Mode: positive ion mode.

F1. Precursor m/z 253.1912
strong (>30%): 253.191 [C14H25N2O2+ (precursor)] 123.117 [C9H15+] 180.102 [C10H14NO2+]
weak (<5%): 81.070 [C6H9+] 114.055 [C5H8NO2+] 197.117 236.165 [C14H22NO2+]
What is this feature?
C14H25N2O2+; most likely C14H24N2O2 as [M+H]+. No structure assigned. (p = 0.93). RT 2.8 min.
Candidates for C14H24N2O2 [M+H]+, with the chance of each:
  CC1CC(=O)N(C2CC(C)(C)NC(C)(C)C2)C1=O, p=0.34
  1-(2,2,6,6-tetramethylpiperidin-4-yl)piperidine-2,6-dione, CC1(C)CC(N2C(=O)CCCC2=O)CC(C)(C)N1, p=0.15
  other, p=0.51

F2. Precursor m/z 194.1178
strong (>30%): 194.118 [C11H16NO2+ (precursor)] 135.044 [C8H7O2+]
medium (5-30%): 170.973
weak (<5%): 141.970 107.050 [C7H7O+] 142.979 82.934
What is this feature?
The ion is C11H16NO2+. (p = 0.99). RT 2.9 min.

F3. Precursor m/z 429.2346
strong (>30%): 265.155 [C14H21N2O3+] 220.133 [C13H18NO2+] 429.233 [C19H33N4O7+ (precursor)] 137.096 [C9H13O+] 84.045 [C4H6NO+] 172.133 [C9H18NO2+] 283.165 [C14H23N2O4+] 248.128 [C14H18NO3+] 238.145 [C13H20NO3+] 255.170 [C13H23N2O3+]
medium (5-30%): 203.103 [C8H15N2O4+] 376.187 [C19H26N3O5+] 154.123 [C9H16NO+] 411.222 130.050 [C5H8NO3+] 241.083 [C10H13N2O5+] 258.108 [C10H16N3O5+] 147.077 [C5H11N2O3+]
What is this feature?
C19H33N4O7+; most likely C19H32N4O7 as [M+H]+. No structure assigned. (p = 0.83). RT 3.0 min.

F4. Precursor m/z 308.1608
strong (>30%): 98.061 [C5H8NO+]
medium (5-30%): 290.150 120.081 [C8H10N+] 115.087 [C5H11N2O+] 308.161 [C15H22N3O4+ (precursor)] 84.081 [C5H10N+] 262.155 166.086 [C9H12NO2+] 129.102 [C6H13N2O+] 191.118 [C11H15N2O+]
weak (<5%): 143.082 217.135 219.114
Annotation?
C15H22N3O4+; most likely C15H21N3O4 as [M+H]+. No structure assigned. Likely class: Carboxylic acids and derivatives. (p = 0.97). RT 2.8 min.

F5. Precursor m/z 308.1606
strong (>30%): 115.087 [C5H11N2O+] 120.081 [C8H10N+] 166.086 [C9H12NO2+] 143.082 [C6H11N2O2+] 98.061 [C5H8NO+] 290.150
medium (5-30%): 308.160 [C15H22N3O4+ (precursor)] 291.134 [C15H19N2O4+] 245.128 262.156 [C14H20N3O2+] 84.081 [C5H10N+] 209.154 [C13H21O2+]
weak (<5%): 86.097 [C5H12N+] 263.139 [C14H19N2O3+] 97.076 [C5H9N2+] 217.134 267.082 129.103
Annotation?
C15H22N3O4+; most likely C15H21N3O4 as [M+H]+. No structure assigned. (p = 0.91). RT 3.0 min.

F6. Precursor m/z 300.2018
strong (>30%): 89.060 [C4H9O2+] 133.086 [C6H13O3+] 283.175 [C12H27O7+]
medium (5-30%): 177.112 116.071
weak (<5%): 195.123 239.149 86.097
What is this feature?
[M+NH4]+ of C12H26O7: Hexaethylene glycol, OCCOCCOCCOCCOCCOCCO. (p = 0.94). RT 3.0 min.
Candidates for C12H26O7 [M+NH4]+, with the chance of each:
  Hexaethylene glycol, OCCOCCOCCOCCOCCOCCO, p=0.94
  other, p=0.06

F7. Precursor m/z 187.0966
strong (>30%): 103.039 [C4H7O3+] 85.065 [C5H9O+] 187.097 [C9H15O4+ (precursor)] 113.060 [C6H9O2+] 95.050 [C6H7O+]
medium (5-30%): 131.070 [C6H11O3+] 163.940 123.081 [C8H11O+] 109.065 [C7H9O+] 123.946 170.117 181.951 128.951 105.935 146.962 81.070 [C6H9+] 90.948 84.960
What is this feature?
The ion is C9H15O4+. (p = 1.00). RT 2.9 min.

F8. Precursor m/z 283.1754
strong (>30%): 89.060 [C4H9O2+] 133.086 [C6H13O3+]
medium (5-30%): 283.175 [C12H27O7+ (precursor)] 177.112 [C8H17O4+]
What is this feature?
C12H26O7, seen as [M+H]+. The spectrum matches Hexaethylene glycol, OCCOCCOCCOCCOCCOCCO (MSI level 2). No standard was run, so an isomer is possible. RT 2.8 min.

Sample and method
Species: Pseudo-nitzschia antarctica
MS platform: Q Exactive
Preparation in this study: Cells extracted with 20% MeOH; supernatants enriched and desalted by PPL solid phase extraction. Q Exactive, top5 DDA MS/MS, positive mode.
Method: Q Exactive, positive mode, top5 DDA
Material: cell extract
Extract: 20% methanol
Study: Pseudonitzschia Cell Extracts 191228
